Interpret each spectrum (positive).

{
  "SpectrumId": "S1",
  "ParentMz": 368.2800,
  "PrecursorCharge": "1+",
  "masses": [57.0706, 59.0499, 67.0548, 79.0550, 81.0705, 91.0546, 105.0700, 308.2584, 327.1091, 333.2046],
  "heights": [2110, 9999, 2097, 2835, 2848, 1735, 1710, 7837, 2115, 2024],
  "label": ["C4H9+", "C3H7O+", "C5H7+", "C6H7+", "C6H9+", "C7H7+", "C8H9+", "C19H34NO2+ loss of C2H4O2", "", ""]
}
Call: Ion formula C21H38NO4+; adduct and structure open. Retention time: 5.7 min.

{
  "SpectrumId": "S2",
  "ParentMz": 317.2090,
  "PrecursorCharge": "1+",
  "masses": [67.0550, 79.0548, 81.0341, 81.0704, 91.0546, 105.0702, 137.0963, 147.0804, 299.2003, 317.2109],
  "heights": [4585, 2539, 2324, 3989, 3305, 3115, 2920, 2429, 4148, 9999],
  "label": ["C5H7+", "C6H7+", "C5H5O+", "C6H9+", "C7H7+", "C8H9+", "C9H13O+ loss of C11H16O2", "C10H11O+ loss of C10H18O2", "C20H27O2+ loss of H2O", "C20H29O3+ precursor"]
}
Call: Ion formula C20H29O3+; adduct and structure open. Retention time: 5.7 min.

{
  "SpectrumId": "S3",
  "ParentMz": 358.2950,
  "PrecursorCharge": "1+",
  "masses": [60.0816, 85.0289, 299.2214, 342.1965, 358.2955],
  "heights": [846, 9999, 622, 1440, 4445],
  "label": ["C3H10N+", "C4H5O2+", "C17H31O4+ loss of C3H9N", "", "C20H40NO4+ precursor"]
}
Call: Fragments are those of a acylcarnitine. Mass fits CAR 13:0, C20H39NO4, as [M+H]+. Branching and the place of the chain on the backbone are not determined. Retention time: 5.7 min.

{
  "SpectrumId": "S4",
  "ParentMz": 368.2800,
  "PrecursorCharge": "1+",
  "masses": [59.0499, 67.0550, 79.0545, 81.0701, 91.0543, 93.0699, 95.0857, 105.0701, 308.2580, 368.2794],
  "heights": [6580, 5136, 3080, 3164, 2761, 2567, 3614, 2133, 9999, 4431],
  "label": ["C3H7O+", "C5H7+", "C6H7+", "C6H9+", "C7H7+", "C7H9+", "C7H11+", "C8H9+", "C19H34NO2+ loss of C2H4O2", "C21H38NO4+ precursor"]
}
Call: Ion formula C21H38NO4+; adduct and structure open. Retention time: 5.7 min.

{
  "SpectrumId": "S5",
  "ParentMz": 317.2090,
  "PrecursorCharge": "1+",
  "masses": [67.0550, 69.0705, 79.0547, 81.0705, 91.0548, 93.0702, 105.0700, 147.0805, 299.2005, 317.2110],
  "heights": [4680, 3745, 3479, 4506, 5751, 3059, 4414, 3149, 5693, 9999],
  "label": ["C5H7+", "C5H9+", "C6H7+", "C6H9+", "C7H7+", "C7H9+", "C8H9+", "C10H11O+ loss of C10H18O2", "C20H27O2+ loss of H2O", "C20H29O3+ precursor"]
}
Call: Ion formula C20H29O3+; adduct and structure open. Retention time: 5.8 min.

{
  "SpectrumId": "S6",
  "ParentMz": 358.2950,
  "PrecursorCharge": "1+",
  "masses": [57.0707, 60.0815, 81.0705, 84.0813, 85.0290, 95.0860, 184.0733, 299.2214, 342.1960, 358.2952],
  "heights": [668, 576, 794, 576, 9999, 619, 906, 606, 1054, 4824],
  "label": ["C4H9+", "C3H10N+", "C6H9+", "C5H10N+", "C4H5O2+", "C7H11+", "", "C17H31O4+ loss of C3H9N", "", "C20H40NO4+ precursor"]
}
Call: [M+H]+ of CAR 13:0, C20H39NO4 (rule-based lipid annotation). The spectrum gives chain length, not branching or attachment site. Retention time: 5.8 min.

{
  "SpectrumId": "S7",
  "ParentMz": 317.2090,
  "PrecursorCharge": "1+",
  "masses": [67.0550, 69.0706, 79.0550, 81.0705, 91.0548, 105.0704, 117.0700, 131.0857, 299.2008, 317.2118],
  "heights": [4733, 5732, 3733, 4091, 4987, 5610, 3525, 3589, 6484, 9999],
  "label": ["C5H7+", "C5H9+", "C6H7+", "C6H9+", "C7H7+", "C8H9+", "C9H9+", "C10H11+ loss of C10H18O3", "C20H27O2+ loss of H2O", "C20H29O3+ precursor"]
}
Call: Ion formula C20H29O3+; adduct and structure open. Retention time: 5.8 min.

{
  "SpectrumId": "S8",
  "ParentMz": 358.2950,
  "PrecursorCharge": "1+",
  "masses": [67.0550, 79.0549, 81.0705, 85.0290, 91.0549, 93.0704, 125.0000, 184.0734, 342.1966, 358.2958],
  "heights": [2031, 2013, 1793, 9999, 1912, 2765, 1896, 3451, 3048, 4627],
  "label": ["C5H7+", "C6H7+", "C6H9+", "C4H5O2+", "C7H7+", "C7H9+", "", "", "", "C20H40NO4+ precursor"]
}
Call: acylcarnitine; CAR 13:0; C20H39NO4; [M+H]+. Retention time: 5.8 min.

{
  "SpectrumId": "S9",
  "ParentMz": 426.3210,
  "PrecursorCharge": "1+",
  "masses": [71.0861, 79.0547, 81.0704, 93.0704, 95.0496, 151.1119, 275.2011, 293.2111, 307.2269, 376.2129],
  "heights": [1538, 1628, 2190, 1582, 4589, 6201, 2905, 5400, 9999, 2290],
  "label": ["C5H11+", "C6H7+", "C6H9+", "C7H9+", "C6H7O+", "C10H15O+", "", "C18H29O3+ loss of C6H15NO2", "C19H31O3+ loss of C5H13NO2", ""]
}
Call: Ion C24H44NO5+, likely [M+NH4]+ of C24H40O5; structure open. Retention time: 6.0 min.

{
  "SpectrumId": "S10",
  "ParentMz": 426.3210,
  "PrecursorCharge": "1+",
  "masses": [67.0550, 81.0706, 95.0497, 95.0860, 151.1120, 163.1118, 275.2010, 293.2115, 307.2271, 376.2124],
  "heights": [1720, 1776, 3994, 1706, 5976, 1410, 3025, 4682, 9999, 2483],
  "label": ["C5H7+", "C6H9+", "C6H7O+", "C7H11+", "C10H15O+", "C11H15O+", "", "C18H29O3+ loss of C6H15NO2", "C19H31O3+ loss of C5H13NO2", ""]
}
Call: Ion C24H44NO5+, likely [M+NH4]+ of C24H40O5; structure open. Retention time: 6.0 min.

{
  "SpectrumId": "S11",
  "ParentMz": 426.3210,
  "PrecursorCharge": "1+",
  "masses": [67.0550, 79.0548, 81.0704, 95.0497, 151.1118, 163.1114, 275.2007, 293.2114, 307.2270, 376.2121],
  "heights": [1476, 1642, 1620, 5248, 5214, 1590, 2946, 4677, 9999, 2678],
  "label": ["C5H7+", "C6H7+", "C6H9+", "C6H7O+", "C10H15O+", "C11H15O+", "", "C18H29O3+ loss of C6H15NO2", "C19H31O3+ loss of C5H13NO2", ""]
}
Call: Ion C24H44NO5+, likely [M+NH4]+ of C24H40O5; structure open. Likely class: Fatty Acyls. Retention time: 6.0 min.

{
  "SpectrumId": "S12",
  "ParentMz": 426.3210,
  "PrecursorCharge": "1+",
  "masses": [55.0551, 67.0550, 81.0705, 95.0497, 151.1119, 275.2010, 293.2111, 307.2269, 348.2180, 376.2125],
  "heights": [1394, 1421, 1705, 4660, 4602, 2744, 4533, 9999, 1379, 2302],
  "label": ["C4H7+", "C5H7+", "C6H9+", "C6H7O+", "C10H15O+", "", "C18H29O3+ loss of C6H15NO2", "C19H31O3+ loss of C5H13NO2", "", ""]
}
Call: Ion C24H44NO5+, likely [M+NH4]+ of C24H40O5; structure open. Likely class: Fatty Acyls. Retention time: 6.1 min.

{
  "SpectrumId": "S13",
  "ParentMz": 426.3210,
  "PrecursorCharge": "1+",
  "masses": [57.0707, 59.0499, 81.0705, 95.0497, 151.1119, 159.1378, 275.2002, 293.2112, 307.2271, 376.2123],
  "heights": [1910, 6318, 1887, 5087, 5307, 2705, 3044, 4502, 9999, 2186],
  "label": ["C4H9+", "C3H7O+", "C6H9+", "C6H7O+", "C10H15O+", "C9H19O2+", "", "C18H29O3+ loss of C6H15NO2", "C19H31O3+ loss of C5H13NO2", ""]
}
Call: Ion C24H44NO5+, likely [M+NH4]+ of C24H40O5; structure open. Likely class: Fatty Acyls. Retention time: 6.1 min.

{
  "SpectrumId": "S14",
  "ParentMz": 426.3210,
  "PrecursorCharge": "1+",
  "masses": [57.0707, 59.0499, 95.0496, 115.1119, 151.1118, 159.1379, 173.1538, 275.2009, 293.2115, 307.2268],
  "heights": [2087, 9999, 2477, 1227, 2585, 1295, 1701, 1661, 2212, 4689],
  "label": ["C4H9+", "C3H7O+", "C6H7O+", "C7H15O+", "C10H15O+", "C9H19O2+", "C10H21O2+", "", "C18H29O3+ loss of C6H15NO2", "C19H31O3+ loss of C5H13NO2"]
}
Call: Ion C24H44NO5+, likely [M+NH4]+ of C24H40O5; structure open. Likely class: Fatty Acyls. Retention time: 6.1 min.

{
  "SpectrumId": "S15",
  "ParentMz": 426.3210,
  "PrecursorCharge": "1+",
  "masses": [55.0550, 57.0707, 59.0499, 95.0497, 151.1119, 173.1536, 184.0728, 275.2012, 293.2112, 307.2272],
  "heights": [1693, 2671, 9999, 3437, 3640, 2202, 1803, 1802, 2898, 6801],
  "label": ["C4H7+", "C4H9+", "C3H7O+", "C6H7O+", "C10H15O+", "C10H21O2+", "", "", "C18H29O3+ loss of C6H15NO2", "C19H31O3+ loss of C5H13NO2"]
}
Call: Ion C24H44NO5+, likely [M+NH4]+ of C24H40O5; structure open. Likely class: Fatty Acyls. Retention time: 6.2 min.

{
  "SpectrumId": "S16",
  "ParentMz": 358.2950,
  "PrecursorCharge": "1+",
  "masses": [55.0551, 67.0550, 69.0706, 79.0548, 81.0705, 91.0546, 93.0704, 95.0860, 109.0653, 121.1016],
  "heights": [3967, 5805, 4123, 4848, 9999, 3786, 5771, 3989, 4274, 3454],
  "label": ["C4H7+", "C5H7+", "C5H9+", "C6H7+", "C6H9+", "C7H7+", "C7H9+", "C7H11+", "C7H9O+", "C9H13+"]
}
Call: Ion formula C20H40NO4+; adduct and structure open. Retention time: 6.2 min.

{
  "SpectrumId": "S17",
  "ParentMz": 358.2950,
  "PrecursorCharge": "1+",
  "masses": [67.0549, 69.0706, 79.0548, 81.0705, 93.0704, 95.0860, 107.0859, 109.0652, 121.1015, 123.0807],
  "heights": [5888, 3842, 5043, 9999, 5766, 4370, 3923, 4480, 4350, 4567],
  "label": ["C5H7+", "C5H9+", "C6H7+", "C6H9+", "C7H9+", "C7H11+", "C8H11+", "C7H9O+", "C9H13+", "C8H11O+"]
}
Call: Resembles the [M+NH4]+ spectrum of 14-hydroxy-14-(hydroxymethyl)-5,9-dimethyltetracyclo[11.2.1.0,.0,]hexadecane-5-carboxylic acid (CC1(C(=O)O)CCCC2(C)C3CCC4CC3(CCC12)CC4(O)CO, m/z 354.2639); the precursor differs by +H4. So [M+NH4]+ of C20H36O4. The scaffold is a hypothesis. Retention time: 6.3 min.

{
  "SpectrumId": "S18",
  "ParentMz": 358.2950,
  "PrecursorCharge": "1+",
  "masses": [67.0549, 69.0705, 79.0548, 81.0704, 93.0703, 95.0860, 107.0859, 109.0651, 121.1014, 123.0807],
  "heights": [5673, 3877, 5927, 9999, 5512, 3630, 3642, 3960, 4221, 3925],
  "label": ["C5H7+", "C5H9+", "C6H7+", "C6H9+", "C7H9+", "C7H11+", "C8H11+", "C7H9O+", "C9H13+", "C8H11O+"]
}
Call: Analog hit: 14-hydroxy-14-(hydroxymethyl)-5,9-dimethyltetracyclo[11.2.1.0,.0,]hexadecane-5-carboxylic acid | CC1(C(=O)O)CCCC2(C)C3CCC4CC3(CCC12)CC4(O)CO | [M+NH4]+ | delta +4.0313 | +H4. Ion C20H40NO4+, neutral C20H36O4. The scaffold is a hypothesis. Retention time: 6.3 min.

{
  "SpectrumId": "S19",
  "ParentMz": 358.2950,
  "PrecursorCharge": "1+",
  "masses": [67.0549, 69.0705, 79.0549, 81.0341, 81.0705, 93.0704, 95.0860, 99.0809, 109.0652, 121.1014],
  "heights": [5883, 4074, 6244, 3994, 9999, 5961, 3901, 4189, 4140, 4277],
  "label": ["C5H7+", "C5H9+", "C6H7+", "", "C6H9+", "C7H9+", "C7H11+", "C6H11O+", "C7H9O+", "C9H13+"]
}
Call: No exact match. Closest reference: 14-hydroxy-14-(hydroxymethyl)-5,9-dimethyltetracyclo[11.2.1.0,.0,]hexadecane-5-carboxylic acid, CC1(C(=O)O)CCCC2(C)C3CCC4CC3(CCC12)CC4(O)CO ([M+NH4]+ 354.2639), shifted by +4.0313 (+H4). Formula C20H36O4, [M+NH4]+. The formula is firmer than the structure. Retention time: 6.3 min.

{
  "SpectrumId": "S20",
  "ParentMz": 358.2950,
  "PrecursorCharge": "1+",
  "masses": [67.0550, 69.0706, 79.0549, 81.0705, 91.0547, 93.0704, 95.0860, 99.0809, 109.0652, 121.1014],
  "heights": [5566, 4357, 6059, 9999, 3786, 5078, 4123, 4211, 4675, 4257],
  "label": ["C5H7+", "C5H9+", "C6H7+", "C6H9+", "C7H7+", "C7H9+", "C7H11+", "C6H11O+", "C7H9O+", "C9H13+"]
}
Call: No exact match. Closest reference: 14-hydroxy-14-(hydroxymethyl)-5,9-dimethyltetracyclo[11.2.1.0,.0,]hexadecane-5-carboxylic acid, CC1(C(=O)O)CCCC2(C)C3CCC4CC3(CCC12)CC4(O)CO ([M+NH4]+ 354.2639), shifted by +4.0313 (+H4). Likely C20H36O4, observed as [M+NH4]+. The formula is firmer than the structure. Retention time: 6.3 min.

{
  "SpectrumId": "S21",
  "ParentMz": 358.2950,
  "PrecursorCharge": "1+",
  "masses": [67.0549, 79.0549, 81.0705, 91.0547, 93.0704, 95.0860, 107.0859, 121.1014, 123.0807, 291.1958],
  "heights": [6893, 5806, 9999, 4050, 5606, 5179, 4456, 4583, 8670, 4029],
  "label": ["C5H7+", "C6H7+", "C6H9+", "C7H7+", "C7H9+", "C7H11+", "C8H11+", "C9H13+", "C8H11O+", ""]
}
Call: Ion formula C20H40NO4+; adduct and structure open. Retention time: 6.4 min.

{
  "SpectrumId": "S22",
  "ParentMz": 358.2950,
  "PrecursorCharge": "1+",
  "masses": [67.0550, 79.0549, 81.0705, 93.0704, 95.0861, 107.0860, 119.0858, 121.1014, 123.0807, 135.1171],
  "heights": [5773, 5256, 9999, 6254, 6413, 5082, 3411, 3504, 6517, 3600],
  "label": ["C5H7+", "C6H7+", "C6H9+", "C7H9+", "C7H11+", "C8H11+", "C9H11+", "C9H13+", "C8H11O+", "C10H15+"]
}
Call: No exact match. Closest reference: 14-hydroxy-14-(hydroxymethyl)-5,9-dimethyltetracyclo[11.2.1.0,.0,]hexadecane-5-carboxylic acid, CC1(C(=O)O)CCCC2(C)C3CCC4CC3(CCC12)CC4(O)CO ([M+NH4]+ 354.2639), shifted by +4.0313 (+H4). Likely C20H36O4, observed as [M+NH4]+. The link is tentative. Retention time: 6.4 min.

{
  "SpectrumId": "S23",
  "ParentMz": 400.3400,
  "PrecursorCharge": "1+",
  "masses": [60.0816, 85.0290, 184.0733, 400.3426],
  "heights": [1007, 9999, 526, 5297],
  "label": ["C3H10N+", "C4H5O2+", "", "C23H46NO4+ precursor"]
}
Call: Ion formula C23H46NO4+; adduct and structure open. Likely class: Fatty Acyls. Retention time: 6.6 min.

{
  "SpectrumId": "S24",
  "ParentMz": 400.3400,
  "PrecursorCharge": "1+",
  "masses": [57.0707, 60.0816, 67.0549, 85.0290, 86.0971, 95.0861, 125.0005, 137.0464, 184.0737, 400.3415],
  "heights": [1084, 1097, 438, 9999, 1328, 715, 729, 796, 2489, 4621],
  "label": ["C4H9+", "C3H10N+", "C5H7+", "C4H5O2+", "C5H12N+", "C7H11+", "", "", "", "C23H46NO4+ precursor"]
}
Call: Ion formula C23H46NO4+; adduct and structure open. Likely class: Fatty Acyls. Retention time: 6.6 min.

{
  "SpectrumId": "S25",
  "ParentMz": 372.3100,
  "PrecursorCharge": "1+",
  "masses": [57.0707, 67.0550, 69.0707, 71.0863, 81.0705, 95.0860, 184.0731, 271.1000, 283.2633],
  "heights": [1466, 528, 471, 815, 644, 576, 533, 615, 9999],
  "label": ["C4H9+", "C5H7+", "C5H9+", "C5H11+", "C6H9+", "C7H11+", "", "", "C18H35O2+ loss of C3H7NO2"]
}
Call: Ion formula C21H42NO4+; adduct and structure open. Retention time: 6.7 min.

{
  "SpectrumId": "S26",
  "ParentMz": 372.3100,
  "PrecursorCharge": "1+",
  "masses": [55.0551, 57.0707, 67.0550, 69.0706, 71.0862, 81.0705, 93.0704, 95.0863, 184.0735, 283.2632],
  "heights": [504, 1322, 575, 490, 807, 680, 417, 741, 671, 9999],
  "label": ["C4H7+", "C4H9+", "C5H7+", "C5H9+", "C5H11+", "C6H9+", "C7H9+", "C7H11+", "", "C18H35O2+ loss of C3H7NO2"]
}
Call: Ion formula C21H42NO4+; adduct and structure open. Retention time: 6.7 min.

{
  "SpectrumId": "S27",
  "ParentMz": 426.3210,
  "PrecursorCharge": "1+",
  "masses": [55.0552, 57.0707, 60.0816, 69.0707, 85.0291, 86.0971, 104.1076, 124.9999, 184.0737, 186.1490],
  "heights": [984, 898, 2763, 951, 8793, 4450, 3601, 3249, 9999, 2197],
  "label": ["C4H7+", "C4H9+", "C3H10N+", "C5H9+", "C4H5O2+", "C5H12N+", "C5H14NO+", "", "", "C10H20NO2+"]
}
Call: Fragments are those of a acylcarnitine. Mass fits CAR 17:2;O, C24H43NO5, as [M+H]+. Retention time: 6.7 min.

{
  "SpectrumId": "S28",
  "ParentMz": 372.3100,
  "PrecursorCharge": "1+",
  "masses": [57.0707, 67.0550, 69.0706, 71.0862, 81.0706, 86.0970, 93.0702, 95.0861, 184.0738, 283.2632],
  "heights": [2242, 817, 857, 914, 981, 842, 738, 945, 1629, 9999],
  "label": ["C4H9+", "C5H7+", "C5H9+", "C5H11+", "C6H9+", "C5H12N+", "C7H9+", "C7H11+", "", "C18H35O2+ loss of C3H7NO2"]
}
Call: Ion formula C21H42NO4+; adduct and structure open. Retention time: 6.7 min.

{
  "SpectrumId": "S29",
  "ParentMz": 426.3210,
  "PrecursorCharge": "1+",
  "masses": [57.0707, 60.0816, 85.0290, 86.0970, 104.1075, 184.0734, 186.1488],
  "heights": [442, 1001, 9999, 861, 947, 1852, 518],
  "label": ["C4H9+", "C3H10N+", "C4H5O2+", "C5H12N+", "C5H14NO+", "", "C10H20NO2+"]
}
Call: CAR 17:2;O, C24H43NO5, [M+H]+; acylcarnitine by its class-specific fragments. Retention time: 6.7 min.

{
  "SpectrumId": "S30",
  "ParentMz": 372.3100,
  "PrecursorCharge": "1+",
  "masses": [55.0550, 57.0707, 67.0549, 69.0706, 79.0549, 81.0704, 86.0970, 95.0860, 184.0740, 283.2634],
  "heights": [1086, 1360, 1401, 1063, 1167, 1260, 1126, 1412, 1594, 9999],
  "label": ["C4H7+", "C4H9+", "C5H7+", "C5H9+", "C6H7+", "C6H9+", "C5H12N+", "C7H11+", "", "C18H35O2+ loss of C3H7NO2"]
}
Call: Ion formula C21H42NO4+; adduct and structure open. Retention time: 6.7 min.

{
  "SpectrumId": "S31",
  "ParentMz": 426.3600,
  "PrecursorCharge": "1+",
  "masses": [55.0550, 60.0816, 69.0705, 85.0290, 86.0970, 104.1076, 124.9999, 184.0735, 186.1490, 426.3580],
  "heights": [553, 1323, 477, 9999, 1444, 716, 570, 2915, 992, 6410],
  "label": ["C4H7+", "C3H10N+", "C5H9+", "C4H5O2+", "C5H12N+", "C5H14NO+", "", "", "C10H20NO2+", "C25H48NO4+ precursor"]
}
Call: [M+H]+ of CAR 18:1, C25H47NO4 (rule-based lipid annotation). Retention time: 6.7 min.

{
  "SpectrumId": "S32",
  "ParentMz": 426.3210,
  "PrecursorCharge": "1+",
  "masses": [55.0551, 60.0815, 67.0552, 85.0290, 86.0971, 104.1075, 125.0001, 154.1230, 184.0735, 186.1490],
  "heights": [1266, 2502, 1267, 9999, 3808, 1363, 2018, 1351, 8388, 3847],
  "label": ["C4H7+", "C3H10N+", "C5H7+", "C4H5O2+", "C5H12N+", "C5H14NO+", "", "C9H16NO+", "", "C10H20NO2+"]
}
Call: Level 3: CAR 17:2;O | C24H43NO5 | [M+H]+. Retention time: 6.8 min.

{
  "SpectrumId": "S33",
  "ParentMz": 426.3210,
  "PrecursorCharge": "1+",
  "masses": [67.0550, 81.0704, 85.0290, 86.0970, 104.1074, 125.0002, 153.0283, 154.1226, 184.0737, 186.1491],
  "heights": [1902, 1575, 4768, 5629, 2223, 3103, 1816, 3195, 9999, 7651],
  "label": ["C5H7+", "C6H9+", "C4H5O2+", "C5H12N+", "C5H14NO+", "", "", "C9H16NO+", "", "C10H20NO2+"]
}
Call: acylcarnitine; CAR 17:2;O; C24H43NO5; [M+H]+. Retention time: 6.8 min.

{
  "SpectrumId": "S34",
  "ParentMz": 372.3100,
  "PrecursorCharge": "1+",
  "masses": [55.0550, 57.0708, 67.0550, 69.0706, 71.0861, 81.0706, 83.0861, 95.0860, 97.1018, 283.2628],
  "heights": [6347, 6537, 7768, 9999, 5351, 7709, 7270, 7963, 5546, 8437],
  "label": ["C4H7+", "C4H9+", "C5H7+", "C5H9+", "C5H11+", "C6H9+", "C6H11+", "C7H11+", "C7H13+", "C18H35O2+ loss of C3H7NO2"]
}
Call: Ion formula C21H42NO4+; adduct and structure open. Retention time: 7.1 min.

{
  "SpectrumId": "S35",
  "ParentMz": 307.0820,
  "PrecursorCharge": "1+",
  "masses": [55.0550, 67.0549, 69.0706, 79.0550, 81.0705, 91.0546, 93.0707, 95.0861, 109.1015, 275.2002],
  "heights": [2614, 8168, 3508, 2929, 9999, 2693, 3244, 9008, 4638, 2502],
  "label": ["C4H7+", "C5H7+", "C5H9+", "C6H7+", "C6H9+", "C7H7+", "C7H9+", "C7H11+", "", ""]
}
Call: Best formula C15H14O7 as [M+H]+; not identified further. Retention time: 7.1 min.

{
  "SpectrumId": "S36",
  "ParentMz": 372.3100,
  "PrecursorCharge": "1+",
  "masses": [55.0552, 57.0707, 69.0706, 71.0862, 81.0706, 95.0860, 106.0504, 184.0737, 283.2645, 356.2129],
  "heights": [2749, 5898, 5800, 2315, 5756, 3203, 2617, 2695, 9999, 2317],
  "label": ["C4H7+", "C4H9+", "C5H9+", "C5H11+", "C6H9+", "C7H11+", "C3H8NO3+", "", "C18H35O2+ loss of C3H7NO2", ""]
}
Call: Ion formula C21H42NO4+; adduct and structure open. Retention time: 7.2 min.

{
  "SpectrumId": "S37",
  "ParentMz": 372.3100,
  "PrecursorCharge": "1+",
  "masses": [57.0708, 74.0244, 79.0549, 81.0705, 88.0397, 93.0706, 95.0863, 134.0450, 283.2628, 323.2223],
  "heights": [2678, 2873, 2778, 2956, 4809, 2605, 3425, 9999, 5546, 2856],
  "label": ["C4H9+", "C2H4NO2+", "C6H7+", "C6H9+", "C3H6NO2+", "C7H9+", "C7H11+", "C4H8NO4+", "C18H35O2+ loss of C3H7NO2", ""]
}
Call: Ion formula C21H42NO4+; adduct and structure open. Likely class: Carboxylic acids and derivatives. Retention time: 7.3 min.

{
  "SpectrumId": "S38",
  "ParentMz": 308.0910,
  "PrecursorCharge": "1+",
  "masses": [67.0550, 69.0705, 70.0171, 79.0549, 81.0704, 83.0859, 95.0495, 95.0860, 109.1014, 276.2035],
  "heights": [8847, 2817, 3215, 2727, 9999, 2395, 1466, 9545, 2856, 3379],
  "label": ["C5H7+", "", "", "C6H7+", "", "", "C6H7O+", "", "", ""]
}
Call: Formula only (level 4): ion C18H14NO4+; adduct uncertain. Retention time: 7.4 min.

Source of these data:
Species: Papio
MS platform: Q Exactive
Preparation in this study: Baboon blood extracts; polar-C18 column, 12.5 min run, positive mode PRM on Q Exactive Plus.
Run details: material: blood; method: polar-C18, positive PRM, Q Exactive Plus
Dataset: Massive UTEP BB Pos PRM 04192019
